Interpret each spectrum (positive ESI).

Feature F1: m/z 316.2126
# abundant (25-100%)
102.092 [C5H12NO+]	123.118 [C9H15+]
# less abundant (5-25%)
81.070 [C6H9+]	84.081 [C5H10N+]	95.086 [C7H11+]	115.040 [C5H7O3+]	128.108 [C7H14NO+]	316.211 [precursor]
# low abundance (0-5%)
103.094	124.120
-> Ion C16H30NO5+, likely [M+H]+ of C16H29NO5; structure open. Class: Fatty Acyls. Confidence 0.91. It comes off at 2.6 min.
Chance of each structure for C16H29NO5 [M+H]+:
COC(=O)CCC(=O)OCCN1C(C)(C)CC(O)CC1(C)C: 0.11
CC1(C)CC(OC(=O)CCCC(=O)O)CC(C)(C)N1CCO (in silico): 0.03
COC(=O)CCC(=O)OC1CC(C)(C)N(CCO)C(C)(C)C1 (in silico): 0.03
something else: 0.83

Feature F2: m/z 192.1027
# abundant (25-100%)
134.061 [C8H8NO+ (C3H6O lost)]	150.092 [C9H12NO+ (C2H2O lost)]	192.102 [precursor]
# less abundant (5-25%)
106.067 [C7H8N+ (C4H6O2 lost)]	107.073	108.082 [C7H10N+ (C4H4O2 lost)]	122.061 [C7H8NO+ (C4H6O lost)]	135.044 [C8H7O2+ (C3H7N lost)]	149.084	164.071 [C9H10NO2+ (C2H4 lost)]	181.074
# low abundance (0-5%)
132.083 [C9H10N+ (C2H4O2 lost)]	135.063	174.091 [C11H12NO+ (H2O lost)]
-> The ion is C11H14NO2+. Confidence 1.00. It comes off at 2.7 min.

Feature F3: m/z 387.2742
# abundant (25-100%)
205.131 [C10H18N2NaO+]
# less abundant (5-25%)
178.121 [C9H17NNaO+]	206.135
-> The ion is C20H36N4NaO2+. Confidence 0.98. It comes off at 3.7 min.

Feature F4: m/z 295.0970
# abundant (25-100%)
221.096 [C16H13O+ (C2H2O3 lost)]	225.092 [C15H13O2+ (C3H2O2 lost)]	249.091 [C17H13O2+ (CH2O2 lost)]	267.101 [C17H15O3+ (CO lost)]	295.095 [precursor]
# less abundant (5-25%)
107.049 [C7H7O+]	173.060 [C11H9O2+]	179.087 [C14H11+]	193.102 [C15H13+]	207.081 [C15H11O+ (C3H4O3 lost)]	210.068	250.094	268.106	277.087 [C18H13O3+ (H2O lost)]
-> The ion is C18H15O4+. Confidence 1.00. It comes off at 3.7 min.

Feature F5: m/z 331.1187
# abundant (25-100%)
221.097 [C16H13O+]	225.091 [C15H13O2+]	249.091 [C17H13O2+ (CH6O4 lost)]	267.102 [C17H15O3+ (CH2O2 + H2O lost)]	295.096 [C18H15O4+ (2 H2O lost)]
# less abundant (5-25%)
173.060 [C11H9O2+]	207.081 [C15H11O+]	210.068	226.095	239.108 [C16H15O2+ (C2H4O4 lost)]	250.095	253.086 [C16H13O3+ (C2H6O3 lost)]	268.105	277.087 [C18H13O3+ (3 H2O lost)]
-> Ion C18H19O6+, likely [M+H]+ of C18H18O6; structure open. Confidence 1.00. It comes off at 3.7 min.

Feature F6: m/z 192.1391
# abundant (25-100%)
91.056 [C7H7+]	119.050 [C8H7O+ (C4H11N lost)]
# less abundant (5-25%)
107.049 [C7H7O+ (C5H11N lost)]	109.067 [C7H9O+ (C5H9N lost)]	118.065 [C8H8N+ (C4H10O lost)]	120.053	135.045	192.138 [precursor]
# low abundance (0-5%)
92.059	122.021
-> The ion is C12H18NO+. Confidence 1.00. It comes off at 4.7 min.

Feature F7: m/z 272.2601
# abundant (25-100%)
254.250 [C16H32NO+ (H2O lost)]	272.261 [precursor]
# less abundant (5-25%)
70.067 [C4H8N+]	86.062 [C4H8NO+]	100.077 [C5H10NO+]	255.254	256.260
# low abundance (0-5%)
97.064	106.086	157.018
-> Ion C16H34NO2+, likely [M+H]+ of C16H33NO2; structure open. Confidence 0.80. It comes off at 5.4 min.
Chance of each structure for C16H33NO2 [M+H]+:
CCCCCCCCCCCCN1CCOC(O)C1 (in silico): 0.11
something else: 0.89

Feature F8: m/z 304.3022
# abundant (25-100%)
91.056 [C7H7+]	212.239 [C14H30N+ (C7H8 lost)]	304.301 [precursor]
# less abundant (5-25%)
92.059	213.241
-> [M]+ of C21H38N: Benzododecinium, CCCCCCCCCCCC[N+](C)(C)Cc1ccccc1, or an isomer much like it. Confidence 0.97. It comes off at 6.3 min.
Chance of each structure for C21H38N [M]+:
Benzododecinium, CCCCCCCCCCCC[N+](C)(C)Cc1ccccc1: 0.97
something else: 0.03

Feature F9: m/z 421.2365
# abundant (25-100%)
146.983	221.057	321.146 [C12H27NaO6P+]	419.187	421.236 [precursor]
# less abundant (5-25%)
203.046	285.112 [C10H22O7P+]
# low abundance (0-5%)
123.043	139.076	164.992 [C2H7NaO5P+]	253.076	322.147	365.197	419.313
-> Ion C18H39NaO7P+, likely [M+Na]+ of C18H39O7P; structure open. Confidence 0.94. It comes off at 6.7 min.
Chance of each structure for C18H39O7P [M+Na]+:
Tri(butoxyethyl)phosphate, CCCCOCCOP(=O)(OCCOCCCC)OCCOCCCC: 0.16
something else: 0.84

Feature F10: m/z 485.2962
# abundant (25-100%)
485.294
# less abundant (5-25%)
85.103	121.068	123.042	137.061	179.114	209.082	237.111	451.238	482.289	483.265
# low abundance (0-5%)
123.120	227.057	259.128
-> Unknown. It comes off at 6.9 min.

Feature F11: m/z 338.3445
# abundant (25-100%)
83.087 [C6H11+]	93.072 [C7H9+]	95.087 [C7H11+]	97.067 [C6H9O+]	97.103 [C7H13+]	100.077 [C5H10NO+]	107.087 [C8H11+]	109.103 [C8H13+]	111.082 [C7H11O+]	114.092 [C6H12NO+]	121.102 [C9H13+]	135.119 [C10H15+]	149.134 [C11H17+]	338.344 [precursor]
-> Lipid FA 22:1 amide (C22H43NO, [M+H]+), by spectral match. It comes off at 9.1 min.

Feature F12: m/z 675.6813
# abundant (25-100%)
338.345 [C22H44NO+]	339.348
# less abundant (5-25%)
135.119 [C10H15+]	149.135 [C11H17+]	303.308 [C22H39+]	321.318 [C22H41O+]	322.322
# low abundance (0-5%)
95.087	97.103 [C7H13+]	111.119	114.093 [C6H12NO+]	128.109	163.152	177.165 [C13H21+]
-> The ion is C44H87N2O2+. Confidence 0.99. It comes off at 9.1 min.

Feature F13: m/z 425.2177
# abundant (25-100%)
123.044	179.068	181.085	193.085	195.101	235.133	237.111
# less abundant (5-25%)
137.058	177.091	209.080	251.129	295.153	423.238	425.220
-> Ion C20H34NaO8+, likely [M+Na]+ of C20H34O8; structure open. Confidence 0.90. It comes off at 9.5 min.

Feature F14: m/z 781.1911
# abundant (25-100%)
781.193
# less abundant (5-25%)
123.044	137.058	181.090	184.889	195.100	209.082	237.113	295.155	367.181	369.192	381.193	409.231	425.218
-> Not annotated. It comes off at 9.8 min.

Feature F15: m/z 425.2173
# abundant (25-100%)
123.043	179.070	181.085 [C8H14NaO3+]	195.100	237.111	295.154	425.218 [precursor]
# less abundant (5-25%)
137.060	177.090 [C9H14NaO2+]	193.085 [C9H14NaO3+]	223.095 [C10H16NaO4+]	235.131	253.143	423.234
-> Ion C20H34NaO8+, likely [M+Na]+ of C20H34O8; structure open. Confidence 0.90. It comes off at 10.0 min.

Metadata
Organism or sample type: Rhinoceros unicornis
Instrument: maXis
Study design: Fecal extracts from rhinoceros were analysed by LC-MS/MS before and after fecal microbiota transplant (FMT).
This injection: extract: methanol; method: maXis C18 UHPLC positive; material: feces
Title: SD Zoo - Rhino FMT - Maxis
